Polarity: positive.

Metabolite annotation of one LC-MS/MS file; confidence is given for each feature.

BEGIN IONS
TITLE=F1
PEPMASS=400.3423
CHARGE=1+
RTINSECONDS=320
57.070 4
60.081 10 C3H10N+
71.086 3
85.029 100 C4H5O2+
95.086 4
128.954 5
145.101 3
178.179 3
229.940 3
317.206 11
333.180 7
341.269 7 C20H37O4+ (loss of C3H9N)
344.188 2
400.342 36 C23H46NO4+ (precursor)
END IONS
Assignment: CAR 16:0, C23H45NO4, [M+H]+; acylcarnitine by its class-specific fragments. Branching and the place of the chain on the backbone are not determined.

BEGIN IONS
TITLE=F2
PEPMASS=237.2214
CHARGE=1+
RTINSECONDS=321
57.070 100 C4H9+
69.070 31 C5H9+
81.070 32 C6H9+
89.060 34
90.977 65
95.086 30 C7H11+
121.102 30 C9H13+
123.081 39 C8H11O+
135.118 29 C10H15+
146.061 43
147.068 48
165.092 41
172.978 30
181.123 32
END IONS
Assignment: Ion formula C16H29O+; adduct and structure open. Confidence 0.99.

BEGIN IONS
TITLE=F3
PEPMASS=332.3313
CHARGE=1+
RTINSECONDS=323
58.066 19 C3H8N+
59.069 1
81.070 1
91.054 45 C7H7+
91.889 1
92.058 4
95.086 1
119.086 2 C9H11+
128.954 2
141.128 1
149.060 1
240.269 23 C16H34N+ (loss of C7H8)
241.272 3
332.331 100 C23H42N+ (precursor)
END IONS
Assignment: Ion formula C23H42N+; adduct and structure open. Confidence 1.00.

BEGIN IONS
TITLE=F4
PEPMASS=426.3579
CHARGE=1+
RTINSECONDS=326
54.063 4
60.081 12 C3H10N+
69.070 8 C5H9+
81.070 4 C6H9+
85.029 100 C4H5O2+
90.977 5
95.085 6 C7H11+
119.086 4 C9H11+
123.117 6 C9H15+
164.895 4
165.091 6 C10H13O2+
187.931 4
193.875 4
426.358 17 C25H48NO4+ (precursor)
END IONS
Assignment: Ion formula C25H48NO4+; adduct and structure open. Class: Fatty Acyls. Confidence 1.00.

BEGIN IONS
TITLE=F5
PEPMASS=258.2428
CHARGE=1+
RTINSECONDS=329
57.070 12 C4H9+
58.066 11 C3H8N+
72.045 7 C3H6NO+
80.948 10
95.086 7 C7H11+
97.065 7 C6H9O+
107.086 6 C8H11+
109.101 7 C8H13+
135.117 8 C10H15+
223.169 7
230.248 100 C14H32NO+ (loss of CO)
231.252 15
240.233 27 C15H30NO+ (loss of H2O)
258.243 60 C15H32NO2+ (precursor)
END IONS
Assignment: C15H32NO2+; most likely C15H31NO2 as [M+H]+. No structure assigned. Confidence 0.86.

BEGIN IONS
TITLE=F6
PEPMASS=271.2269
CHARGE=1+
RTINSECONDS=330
57.070 45 C4H9+
69.070 67 C5H9+
81.070 62 C6H9+
83.086 42 C6H11+
85.101 100 C6H13+
90.977 72
95.086 71 C7H11+
97.101 60 C7H13+
109.101 63 C8H13+
113.096 94 C7H13O+
121.101 39 C9H13+
123.117 34 C9H15+
217.195 35 C16H25+ (loss of 3 H2O)
271.227 50 C16H31O3+ (precursor)
END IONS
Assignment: C16H31O3+; most likely C16H30O3 as [M+H]+. No structure assigned. Confidence 0.93.
Ranked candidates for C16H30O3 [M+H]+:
- 10-keto palmitic acid, CCCCCCC(=O)CCCCCCCCC(=O)O, p=30%
- none of these, p=70%

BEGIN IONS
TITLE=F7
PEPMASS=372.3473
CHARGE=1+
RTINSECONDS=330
57.070 21 C4H9+
67.055 15 C5H7+
69.070 33 C5H9+
81.070 32 C6H9+
83.086 37 C6H11+
90.977 55
95.086 28 C7H11+
97.065 100 C6H9O+
97.101 22 C7H13+
109.065 92 C7H9O+
109.101 21 C8H13+
123.081 16 C8H11O+
135.117 15 C10H15+
355.263 19
END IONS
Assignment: C22H46NO3+; most likely C22H42O3 as [M+NH4]+. No structure assigned. Confidence 0.93.

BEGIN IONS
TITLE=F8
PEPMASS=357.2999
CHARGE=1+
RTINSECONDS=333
57.070 40 C4H9+
67.055 46 C5H7+
69.070 57 C5H9+
81.070 85 C6H9+
83.086 70 C6H11+
93.070 39 C7H9+
95.086 100 C7H11+
97.101 56 C7H13+
109.101 58 C8H13+
121.101 93 C9H13+
135.117 81 C10H15+
247.242 64 C18H31+
265.253 82 C18H33O+ (loss of C3H8O3)
339.289 60 C21H39O3+ (loss of H2O)
END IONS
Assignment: Ion formula C21H41O4+; adduct and structure open. Class: Glycerolipids. Confidence 1.00.

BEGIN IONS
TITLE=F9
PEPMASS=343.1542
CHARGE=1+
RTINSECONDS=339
67.055 4
81.070 9 C6H9+
86.097 5
89.060 4
91.890 3
95.086 7 C7H11+
105.034 55 C7H5O+
106.037 3
109.102 4 C8H13+
133.087 3
135.045 5 C8H7O2+
163.075 100 C10H11O2+
164.079 11
279.233 4
END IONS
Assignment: Ion formula C20H23O5+; adduct and structure open. Class: Benzene and substituted derivatives. Confidence 1.00.

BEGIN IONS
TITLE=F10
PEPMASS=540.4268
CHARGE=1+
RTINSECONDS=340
57.070 6 C4H9+
64.978 10
81.070 19 C6H9+
84.081 7 C5H10N+
89.060 6
91.888 5
102.092 32 C5H12NO+
123.117 47 C9H15+
200.954 7
283.263 52 C18H35O2+
284.267 8
340.321 100 C21H42NO2+
341.325 19
540.427 11 C31H58NO6+ (precursor)
END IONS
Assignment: C31H58NO6+; most likely C31H57NO6 as [M+H]+. No structure assigned. Class: Fatty Acyls. Confidence 0.93.
Ranked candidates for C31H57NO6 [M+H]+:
- CCCCCCCCCCCCCCCC(=O)OCCN1C(C)(C)CC(OC(=O)CCC(=O)O)CC1(C)C (in silico), p=23%
- none of these, p=77%

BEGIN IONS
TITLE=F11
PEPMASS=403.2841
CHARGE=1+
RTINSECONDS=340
80.948 10
81.070 23 C6H9+
83.086 8 C6H11+
90.977 14
95.086 16 C7H11+
109.065 8 C7H9O+
109.101 13 C8H13+
151.076 100 C9H11O2+
161.132 8 C12H17+
177.091 54 C11H13O2+
178.095 8
191.107 53 C12H15O2+
205.123 31 C13H17O2+
385.273 9
END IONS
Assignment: Ion formula C25H39O4+; adduct and structure open. Class: Prenol lipids. Confidence 0.99.

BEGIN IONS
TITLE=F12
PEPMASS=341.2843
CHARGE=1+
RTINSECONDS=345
81.070 36 C6H9+
95.086 21 C7H11+
109.101 29 C8H13+
121.101 20 C9H13+
133.101 20 C10H13+
135.117 25 C10H15+
163.075 27
187.149 21 C14H19+
213.164 31 C16H21+
227.179 17 C17H23+
301.141 28
323.274 100 C24H35+ (loss of H2O)
324.276 29
341.284 90 C24H37O+ (precursor)
END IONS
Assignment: Ion formula C24H37O+; adduct and structure open. Confidence 0.99.
